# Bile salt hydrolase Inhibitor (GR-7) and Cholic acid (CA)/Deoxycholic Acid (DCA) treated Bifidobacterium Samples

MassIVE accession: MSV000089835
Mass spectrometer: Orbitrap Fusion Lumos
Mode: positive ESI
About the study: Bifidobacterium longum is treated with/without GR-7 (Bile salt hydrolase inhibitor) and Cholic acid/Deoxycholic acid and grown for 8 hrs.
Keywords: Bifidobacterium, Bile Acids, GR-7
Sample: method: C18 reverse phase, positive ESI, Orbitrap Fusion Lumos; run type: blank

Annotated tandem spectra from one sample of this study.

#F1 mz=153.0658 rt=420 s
53.0386 = 13 C4H5+, 67.0178 = 2 C4H3O+, 67.0416 = 4, 78.0337 = 3 C5H4N+, 80.0494 = 10 C5H6N+, 92.0494 = 32 C6H6N+,
95.0128 = 3 C5H3O2+, 96.0443 = 7 C5H6NO+, 108.0444 = 9 C6H6NO+, 110.0600 = 12 C6H8NO+, 122.0237 = 4 C6H4NO2+, 126.0550 = 22 C6H8NO2+,
135.0553 = 2 C7H7N2O+, 153.0660 = 100 C7H9N2O2+ (precursor)
Identity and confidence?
N1-Methyl-2-pyridone-5-carboxamide, Cn1cc(C(N)=O)ccc1=O or a close isomer (C7H8N2O2, [M+H]+). Likely class: Pyridines and derivatives.
Chance of each structure for C7H8N2O2 [M+H]+: N1-Methyl-2-pyridone-5-carboxamide, Cn1cc(C(N)=O)ccc1=O: 0.48 | not listed: 0.52

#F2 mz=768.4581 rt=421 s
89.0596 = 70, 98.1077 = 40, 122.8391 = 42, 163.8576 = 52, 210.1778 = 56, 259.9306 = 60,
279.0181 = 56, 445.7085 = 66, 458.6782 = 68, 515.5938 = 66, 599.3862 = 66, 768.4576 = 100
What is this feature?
No annotation.

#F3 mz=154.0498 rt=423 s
53.0386 = 4 C4H5+, 58.0651 = 4, 59.0730 = 3, 80.0494 = 5 C5H6N+, 92.0494 = 16 C6H6N+, 95.0128 = 2 C5H3O2+,
95.0604 = 2, 108.0444 = 6 C6H6NO+, 109.0761 = 2, 110.0602 = 2 C6H8NO+, 126.0548 = 2 C6H8NO2+, 126.1025 = 2,
136.0757 = 2, 154.0500 = 100 C7H8NO3+ (precursor)
Best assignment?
Likely formula C7H7NO3 ([M+H]+, ion C7H8NO3+).

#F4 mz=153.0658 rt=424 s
53.0386 = 9 C4H5+, 65.0386 = 2 C5H5+, 67.0416 = 2, 80.0494 = 11 C5H6N+, 82.0651 = 2 C5H8N+, 84.0443 = 3 C4H6NO+,
92.0494 = 35 C6H6N+, 95.0127 = 3 C5H3O2+, 96.0443 = 7 C5H6NO+, 108.0444 = 11 C6H6NO+, 110.0601 = 16 C6H8NO+, 122.0237 = 3 C6H4NO2+,
126.0550 = 16 C6H8NO2+, 153.0660 = 100 C7H9N2O2+ (precursor)
Annotation?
N1-Methyl-2-pyridone-5-carboxamide, Cn1cc(C(N)=O)ccc1=O or a close isomer (C7H8N2O2, [M+H]+). Likely class: Pyridines and derivatives.
Chance of each structure for C7H8N2O2 [M+H]+: N1-Methyl-2-pyridone-5-carboxamide, Cn1cc(C(N)=O)ccc1=O: 0.48 | not listed: 0.52

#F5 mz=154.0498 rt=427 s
53.0385 = 4 C4H5+, 58.0650 = 5, 59.0729 = 5, 80.0493 = 4 C5H6N+, 84.0444 = 1 C4H6NO+, 92.0493 = 16 C6H6N+,
93.0528 = 3, 95.0127 = 3 C5H3O2+, 108.0443 = 6 C6H6NO+, 109.0758 = 2, 126.1024 = 2, 127.0584 = 2,
136.0753 = 2, 154.0497 = 100 C7H8NO3+ (precursor)
What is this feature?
Likely formula C7H7NO3 ([M+H]+, ion C7H8NO3+).

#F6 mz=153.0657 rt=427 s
53.0386 = 8 C4H5+, 78.0338 = 3 C5H4N+, 80.0494 = 10 C5H6N+, 82.0652 = 2 C5H8N+, 84.0443 = 3 C4H6NO+, 92.0494 = 30 C6H6N+,
95.0128 = 3 C5H3O2+, 96.0444 = 4 C5H6NO+, 108.0444 = 10 C6H6NO+, 110.0600 = 13 C6H8NO+, 122.0238 = 4 C6H4NO2+, 126.0550 = 16 C6H8NO2+,
136.0394 = 3 C7H6NO2+, 153.0660 = 100 C7H9N2O2+ (precursor)
What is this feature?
N1-Methyl-2-pyridone-5-carboxamide, Cn1cc(C(N)=O)ccc1=O or a close isomer (C7H8N2O2, [M+H]+). Likely class: Pyridines and derivatives.
Chance of each structure for C7H8N2O2 [M+H]+: N1-Methyl-2-pyridone-5-carboxamide, Cn1cc(C(N)=O)ccc1=O: 0.48 | not listed: 0.52

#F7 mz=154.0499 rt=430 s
53.0385 = 4 C4H5+, 58.0650 = 6, 59.0730 = 3, 80.0493 = 4 C5H6N+, 84.0441 = 2 C4H6NO+, 92.0493 = 19 C6H6N+,
93.0528 = 2, 95.0603 = 1, 108.0443 = 5 C6H6NO+, 109.0761 = 2, 126.0548 = 2 C6H8NO2+, 127.0583 = 2,
136.0757 = 1, 154.0497 = 100 C7H8NO3+ (precursor)
What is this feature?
Likely formula C7H7NO3 ([M+H]+, ion C7H8NO3+).

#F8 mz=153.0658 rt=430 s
53.0385 = 9 C4H5+, 67.0415 = 3, 78.0338 = 2 C5H4N+, 80.0493 = 9 C5H6N+, 82.0651 = 2 C5H8N+, 84.0442 = 3 C4H6NO+,
92.0493 = 34 C6H6N+, 95.0126 = 3, 96.0443 = 5, 108.0442 = 10 C6H6NO+, 110.0599 = 14 C6H8NO+, 122.0235 = 3 C6H4NO2+,
126.0548 = 19, 153.0657 = 100 C7H9N2O2+ (precursor)
What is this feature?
C7H8N2O2, [M+H]+: N1-Methyl-2-pyridone-5-carboxamide or an isomer (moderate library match). OC(=N)c1ccc(=O)n(C)c1 The spectrum does not separate it from Cn1ccc(=O)c(C(=N)O)c1. (Organoheterocyclic compounds > Pyridines and derivatives)

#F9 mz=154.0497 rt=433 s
53.0386 = 3 C4H5+, 58.0651 = 5, 59.0729 = 3, 80.0494 = 3 C5H6N+, 84.0442 = 1 C4H6NO+, 92.0494 = 16 C6H6N+,
93.0527 = 2, 95.0604 = 2, 108.0444 = 6 C6H6NO+, 108.0806 = 1, 109.0760 = 4, 110.0600 = 1 C6H8NO+,
126.0551 = 1 C6H8NO2+, 154.0500 = 100 C7H8NO3+ (precursor)
Best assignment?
Likely formula C7H7NO3 ([M+H]+, ion C7H8NO3+).

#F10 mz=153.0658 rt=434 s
53.0385 = 10 C4H5+, 67.0416 = 3, 78.0337 = 3 C5H4N+, 80.0494 = 11 C5H6N+, 84.0443 = 3 C4H6NO+, 92.0494 = 31 C6H6N+,
95.0127 = 3 C5H3O2+, 96.0443 = 6 C5H6NO+, 108.0444 = 12 C6H6NO+, 110.0600 = 12 C6H8NO+, 122.0237 = 3 C6H4NO2+, 126.0550 = 17 C6H8NO2+,
136.0395 = 3 C7H6NO2+, 153.0660 = 100 C7H9N2O2+ (precursor)
Identity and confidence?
N1-Methyl-2-pyridone-5-carboxamide, Cn1cc(C(N)=O)ccc1=O or a close isomer (C7H8N2O2, [M+H]+). Likely class: Pyridines and derivatives.
Chance of each structure for C7H8N2O2 [M+H]+: N1-Methyl-2-pyridone-5-carboxamide, Cn1cc(C(N)=O)ccc1=O: 0.48 | not listed: 0.52

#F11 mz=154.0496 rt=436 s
53.0386 = 4 C4H5+, 58.0651 = 4, 59.0730 = 2, 80.0494 = 3 C5H6N+, 89.8863 = 1, 92.0494 = 17 C6H6N+,
93.0526 = 2, 95.0128 = 1 C5H3O2+, 108.0443 = 6 C6H6NO+, 109.0760 = 3, 110.0601 = 2 C6H8NO+, 126.1027 = 2,
136.0757 = 2, 154.0500 = 100 C7H8NO3+ (precursor)
Best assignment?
Likely formula C7H7NO3 ([M+H]+, ion C7H8NO3+).

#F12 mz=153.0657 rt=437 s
53.0385 = 9 C4H5+, 67.0415 = 2, 80.0494 = 9 C5H6N+, 82.0651 = 2 C5H8N+, 84.0443 = 3 C4H6NO+, 92.0494 = 24 C6H6N+,
95.0127 = 3 C5H3O2+, 96.0443 = 5 C5H6NO+, 108.0443 = 7 C6H6NO+, 110.0600 = 15 C6H8NO+, 122.0236 = 3 C6H4NO2+, 126.0549 = 20 C6H8NO2+,
136.0393 = 3 C7H6NO2+, 153.0659 = 100 C7H9N2O2+ (precursor)
Which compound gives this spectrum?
N1-Methyl-2-pyridone-5-carboxamide, Cn1cc(C(N)=O)ccc1=O or a close isomer (C7H8N2O2, [M+H]+). Likely class: Pyridines and derivatives.
Chance of each structure for C7H8N2O2 [M+H]+: N1-Methyl-2-pyridone-5-carboxamide, Cn1cc(C(N)=O)ccc1=O: 0.48 | not listed: 0.52

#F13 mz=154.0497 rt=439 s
53.0385 = 4 C4H5+, 58.0650 = 4, 59.0729 = 2, 68.0494 = 1 C4H6N+, 80.0493 = 5 C5H6N+, 92.0493 = 16 C6H6N+,
93.0528 = 2, 95.0125 = 2 C5H3O2+, 95.0603 = 2, 108.0442 = 5 C6H6NO+, 109.0759 = 3, 127.0584 = 1,
136.0755 = 2, 154.0497 = 100 C7H8NO3+ (precursor)
Identity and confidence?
Likely formula C7H7NO3 ([M+H]+, ion C7H8NO3+).

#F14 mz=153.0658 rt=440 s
53.0385 = 11 C4H5+, 65.0386 = 3 C5H5+, 67.0415 = 3, 70.0286 = 2 C3H4NO+, 80.0494 = 10 C5H6N+, 84.0443 = 3 C4H6NO+,
92.0494 = 25 C6H6N+, 95.0127 = 3 C5H3O2+, 96.0443 = 6 C5H6NO+, 108.0443 = 8 C6H6NO+, 110.0600 = 14 C6H8NO+, 122.0240 = 2 C6H4NO2+,
126.0550 = 19 C6H8NO2+, 153.0660 = 100 C7H9N2O2+ (precursor)
What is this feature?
N1-Methyl-2-pyridone-5-carboxamide, Cn1cc(C(N)=O)ccc1=O or a close isomer (C7H8N2O2, [M+H]+). Likely class: Pyridines and derivatives.
Chance of each structure for C7H8N2O2 [M+H]+: N1-Methyl-2-pyridone-5-carboxamide, Cn1cc(C(N)=O)ccc1=O: 0.48 | not listed: 0.52

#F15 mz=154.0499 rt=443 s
53.0386 = 5 C4H5+, 58.0650 = 7, 59.0729 = 6, 68.0494 = 1 C4H6N+, 80.0493 = 4 C5H6N+, 92.0493 = 18 C6H6N+,
93.0527 = 2, 95.0239 = 2, 95.0603 = 2, 108.0442 = 5 C6H6NO+, 109.0759 = 3, 111.0635 = 2,
126.0547 = 2 C6H8NO2+, 154.0497 = 100 C7H8NO3+ (precursor)
What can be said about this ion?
Likely formula C7H7NO3 ([M+H]+, ion C7H8NO3+).

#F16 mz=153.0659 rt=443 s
53.0386 = 8 C4H5+, 67.0415 = 4, 78.0338 = 3 C5H4N+, 80.0494 = 11 C5H6N+, 82.0652 = 2 C5H8N+, 84.0444 = 2 C4H6NO+,
92.0494 = 29 C6H6N+, 95.0126 = 2, 96.0443 = 8, 108.0444 = 11 C6H6NO+, 110.0601 = 12 C6H8NO+, 122.0238 = 3 C6H4NO2+,
126.0550 = 15, 153.0660 = 100 C7H9N2O2+ (precursor)
What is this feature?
C7H8N2O2, [M+H]+: N1-Methyl-2-pyridone-5-carboxamide or an isomer (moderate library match). Cn1cc(C(=N)O)ccc1=O. Class: Organoheterocyclic compounds > Pyridines and derivatives.

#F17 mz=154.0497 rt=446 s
53.0385 = 4 C4H5+, 58.0650 = 5, 59.0729 = 5, 80.0493 = 4 C5H6N+, 92.0493 = 18 C6H6N+, 93.0528 = 2,
95.0125 = 2 C5H3O2+, 95.0603 = 2, 108.0442 = 5 C6H6NO+, 109.0758 = 2, 110.0600 = 2 C6H8NO+, 111.0633 = 2,
113.8422 = 1, 154.0497 = 100 C7H8NO3+ (precursor)
Identity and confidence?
Likely formula C7H7NO3 ([M+H]+, ion C7H8NO3+).

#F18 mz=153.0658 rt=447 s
53.0385 = 8 C4H5+, 65.0386 = 2 C5H5+, 67.0415 = 3, 80.0494 = 11 C5H6N+, 84.0444 = 2 C4H6NO+, 92.0494 = 32 C6H6N+,
95.0127 = 4 C5H3O2+, 96.0443 = 6 C5H6NO+, 108.0443 = 11 C6H6NO+, 110.0600 = 13 C6H8NO+, 122.0235 = 4 C6H4NO2+, 126.0549 = 18 C6H8NO2+,
136.0395 = 2 C7H6NO2+, 153.0659 = 100 C7H9N2O2+ (precursor)
What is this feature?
N1-Methyl-2-pyridone-5-carboxamide, Cn1cc(C(N)=O)ccc1=O or a close isomer (C7H8N2O2, [M+H]+). Likely class: Pyridines and derivatives.
Chance of each structure for C7H8N2O2 [M+H]+: N1-Methyl-2-pyridone-5-carboxamide, Cn1cc(C(N)=O)ccc1=O: 0.48 | not listed: 0.52

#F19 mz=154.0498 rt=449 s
53.0385 = 4 C4H5+, 58.0651 = 2, 59.0729 = 2, 80.0493 = 3 C5H6N+, 84.0443 = 2 C4H6NO+, 92.0493 = 17 C6H6N+,
93.0527 = 2, 95.0126 = 2 C5H3O2+, 108.0442 = 5 C6H6NO+, 109.0757 = 3, 110.0600 = 2 C6H8NO+, 126.1024 = 1,
136.0754 = 1, 154.0497 = 100 C7H8NO3+ (precursor)
What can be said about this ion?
Likely formula C7H7NO3 ([M+H]+, ion C7H8NO3+).

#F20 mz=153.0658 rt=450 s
53.0385 = 14 C4H5+, 65.0384 = 2 C5H5+, 67.0176 = 2 C4H3O+, 80.0493 = 13 C5H6N+, 84.0442 = 4 C4H6NO+, 92.0493 = 43 C6H6N+,
96.0442 = 4 C5H6NO+, 108.0442 = 16 C6H6NO+, 110.0598 = 16 C6H8NO+, 122.0235 = 2 C6H4NO2+, 126.0547 = 17 C6H8NO2+, 135.0554 = 2 C7H7N2O+,
136.0392 = 3 C7H6NO2+, 153.0656 = 100 C7H9N2O2+ (precursor)
What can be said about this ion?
N1-Methyl-2-pyridone-5-carboxamide, Cn1cc(C(N)=O)ccc1=O or a close isomer (C7H8N2O2, [M+H]+). Likely class: Pyridines and derivatives.
Chance of each structure for C7H8N2O2 [M+H]+: N1-Methyl-2-pyridone-5-carboxamide, Cn1cc(C(N)=O)ccc1=O: 0.48 | not listed: 0.52

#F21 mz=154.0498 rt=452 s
53.0385 = 5 C4H5+, 58.0650 = 5, 59.0729 = 4, 80.0494 = 5 C5H6N+, 92.0494 = 14 C6H6N+, 93.0528 = 2,
95.0126 = 1 C5H3O2+, 102.0542 = 1, 108.0444 = 5 C6H6NO+, 109.0760 = 2, 110.0600 = 2 C6H8NO+, 126.0549 = 1 C6H8NO2+,
126.1027 = 2, 154.0500 = 100 C7H8NO3+ (precursor)
Best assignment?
Likely formula C7H7NO3 ([M+H]+, ion C7H8NO3+).

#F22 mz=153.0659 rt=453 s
53.0386 = 9 C4H5+, 67.0416 = 3, 70.0287 = 2 C3H4NO+, 78.0338 = 3 C5H4N+, 80.0494 = 7 C5H6N+, 84.0444 = 3 C4H6NO+,
92.0495 = 28 C6H6N+, 95.0129 = 1, 96.0444 = 5, 108.0444 = 11 C6H6NO+, 110.0601 = 13 C6H8NO+, 122.0237 = 3 C6H4NO2+,
126.0550 = 16, 153.0660 = 100 C7H9N2O2+ (precursor)
What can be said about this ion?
[M+H]+ of C7H8N2O2. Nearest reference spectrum N1-Methyl-2-pyridone-5-carboxamide, Cn1cc(C(=N)O)ccc1=O; the fit is partial, so an isomer is as likely. Could also be Cn1ccc(=O)c(C(=N)O)c1. Compound class: Organoheterocyclic compounds / Pyridines and derivatives.

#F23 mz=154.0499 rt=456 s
53.0385 = 5 C4H5+, 58.0651 = 3, 70.0651 = 1 C4H8N+, 80.0494 = 4 C5H6N+, 92.0494 = 18 C6H6N+, 93.0528 = 2,
95.0243 = 1, 95.0604 = 2, 108.0443 = 5 C6H6NO+, 109.0760 = 3, 110.0602 = 2 C6H8NO+, 126.1026 = 2,
127.0582 = 1, 154.0500 = 100 C7H8NO3+ (precursor)
Best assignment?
Likely formula C7H7NO3 ([M+H]+, ion C7H8NO3+).

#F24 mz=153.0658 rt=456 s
53.0385 = 8 C4H5+, 65.0385 = 2 C5H5+, 67.0417 = 2, 68.0495 = 1 C4H6N+, 80.0494 = 8 C5H6N+, 84.0443 = 3 C4H6NO+,
92.0494 = 29 C6H6N+, 95.0127 = 3 C5H3O2+, 96.0444 = 5 C5H6NO+, 108.0444 = 8 C6H6NO+, 110.0600 = 16 C6H8NO+, 122.0238 = 3 C6H4NO2+,
126.0550 = 17 C6H8NO2+, 153.0660 = 100 C7H9N2O2+ (precursor)
What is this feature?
N1-Methyl-2-pyridone-5-carboxamide, Cn1cc(C(N)=O)ccc1=O or a close isomer (C7H8N2O2, [M+H]+).
Chance of each structure for C7H8N2O2 [M+H]+: N1-Methyl-2-pyridone-5-carboxamide, Cn1cc(C(N)=O)ccc1=O: 0.48 | not listed: 0.52

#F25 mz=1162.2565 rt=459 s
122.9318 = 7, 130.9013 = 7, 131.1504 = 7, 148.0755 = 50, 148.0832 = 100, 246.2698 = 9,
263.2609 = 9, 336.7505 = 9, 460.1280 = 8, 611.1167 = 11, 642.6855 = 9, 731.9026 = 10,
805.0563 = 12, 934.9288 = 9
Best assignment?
Unknown.

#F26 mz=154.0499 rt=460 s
53.0386 = 6 C4H5+, 58.0651 = 4, 59.0729 = 2, 68.0129 = 2 C3H2NO+, 70.0650 = 2 C4H8N+, 80.0494 = 5 C5H6N+,
92.0494 = 19 C6H6N+, 93.0528 = 2, 95.0126 = 3 C5H3O2+, 95.0604 = 3, 108.0443 = 6 C6H6NO+, 109.0758 = 2,
113.1296 = 1, 154.0500 = 100 C7H8NO3+ (precursor)
What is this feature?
Likely formula C7H7NO3 ([M+H]+, ion C7H8NO3+).

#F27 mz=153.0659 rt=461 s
53.0385 = 9 C4H5+, 67.0416 = 3, 78.0338 = 3 C5H4N+, 80.0494 = 9 C5H6N+, 84.0443 = 3 C4H6NO+, 92.0494 = 32 C6H6N+,
95.0127 = 3 C5H3O2+, 96.0443 = 6 C5H6NO+, 108.0443 = 14 C6H6NO+, 110.0600 = 14 C6H8NO+, 122.0237 = 2 C6H4NO2+, 126.0549 = 17 C6H8NO2+,
136.0396 = 2 C7H6NO2+, 153.0659 = 100 C7H9N2O2+ (precursor)
What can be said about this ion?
N1-Methyl-2-pyridone-5-carboxamide, Cn1cc(C(N)=O)ccc1=O or a close isomer (C7H8N2O2, [M+H]+). Likely class: Pyridines and derivatives.
Chance of each structure for C7H8N2O2 [M+H]+: N1-Methyl-2-pyridone-5-carboxamide, Cn1cc(C(N)=O)ccc1=O: 0.48 | not listed: 0.52

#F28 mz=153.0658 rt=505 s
53.0386 = 10 C4H5+, 67.0416 = 3, 78.0339 = 3 C5H4N+, 80.0494 = 10 C5H6N+, 84.0443 = 4 C4H6NO+, 92.0494 = 29 C6H6N+,
95.0127 = 3 C5H3O2+, 96.0443 = 3 C5H6NO+, 108.0443 = 9 C6H6NO+, 110.0600 = 14 C6H8NO+, 122.0235 = 2 C6H4NO2+, 126.0550 = 19 C6H8NO2+,
136.0394 = 3 C7H6NO2+, 153.0660 = 100 C7H9N2O2+ (precursor)
Identity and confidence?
N1-Methyl-2-pyridone-5-carboxamide, Cn1cc(C(N)=O)ccc1=O or a close isomer (C7H8N2O2, [M+H]+). Likely class: Pyridines and derivatives.
Chance of each structure for C7H8N2O2 [M+H]+: N1-Methyl-2-pyridone-5-carboxamide, Cn1cc(C(N)=O)ccc1=O: 0.48 | not listed: 0.52

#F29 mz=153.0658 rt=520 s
53.0385 = 10 C4H5+, 67.0177 = 2 C4H3O+, 67.0416 = 2, 80.0493 = 7 C5H6N+, 84.0444 = 3 C4H6NO+, 92.0493 = 39 C6H6N+,
95.0126 = 3 C5H3O2+, 96.0442 = 5, 108.0442 = 12 C6H6NO+, 110.0598 = 15, 122.0234 = 2, 126.0547 = 17,
136.0390 = 3 C7H6NO2+, 153.0656 = 100 C7H9N2O2+ (precursor)
Which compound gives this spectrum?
C7H8N2O2, [M+H]+: Cn1ccc(=O)c(C(=N)O)c1 or an isomer (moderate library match). Alternative with the same formula: N1-Methyl-2-pyridone-5-carboxamide (Cn1cc(C(=N)O)ccc1=O). Belongs to Pyridines and derivatives.

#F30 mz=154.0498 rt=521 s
53.0385 = 5 C4H5+, 58.0650 = 2, 59.0729 = 2, 80.0492 = 3 C5H6N+, 84.0443 = 2 C4H6NO+, 92.0493 = 20 C6H6N+,
93.0525 = 1, 95.0126 = 2 C5H3O2+, 95.0602 = 1, 108.0442 = 6 C6H6NO+, 109.0758 = 2, 126.0549 = 1 C6H8NO2+,
126.1024 = 1, 154.0496 = 100 C7H8NO3+ (precursor)
Identity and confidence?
Likely formula C7H7NO3 ([M+H]+, ion C7H8NO3+).

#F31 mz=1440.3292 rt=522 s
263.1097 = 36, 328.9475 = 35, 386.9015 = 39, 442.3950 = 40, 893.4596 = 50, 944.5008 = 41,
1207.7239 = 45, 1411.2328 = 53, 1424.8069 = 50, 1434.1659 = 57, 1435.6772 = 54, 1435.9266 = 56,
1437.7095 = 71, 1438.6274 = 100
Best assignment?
Unassigned.

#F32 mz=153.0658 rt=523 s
53.0386 = 9 C4H5+, 67.0415 = 3, 78.0339 = 3 C5H4N+, 80.0494 = 12 C5H6N+, 84.0443 = 3 C4H6NO+, 92.0494 = 38 C6H6N+,
95.0127 = 3 C5H3O2+, 96.0444 = 5 C5H6NO+, 108.0443 = 14 C6H6NO+, 110.0600 = 12 C6H8NO+, 122.0238 = 3 C6H4NO2+, 126.0550 = 14 C6H8NO2+,
136.0395 = 3 C7H6NO2+, 153.0660 = 100 C7H9N2O2+ (precursor)
Annotation?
N1-Methyl-2-pyridone-5-carboxamide, Cn1cc(C(N)=O)ccc1=O or a close isomer (C7H8N2O2, [M+H]+). Likely class: Pyridines and derivatives.
Chance of each structure for C7H8N2O2 [M+H]+: N1-Methyl-2-pyridone-5-carboxamide, Cn1cc(C(N)=O)ccc1=O: 0.48 | not listed: 0.52

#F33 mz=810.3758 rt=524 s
130.8717 = 11, 155.0702 = 100 C8H11O3+, 156.0733 = 24, 232.7466 = 15, 241.1068 = 44 C12H17O5+, 259.1180 = 51 C12H19O6+,
345.1554 = 36, 346.1591 = 27 C26H20N+, 775.6344 = 19
Annotation?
Composition C36H60NO19+; not identified further. Likely class: Carboxylic acids and derivatives.
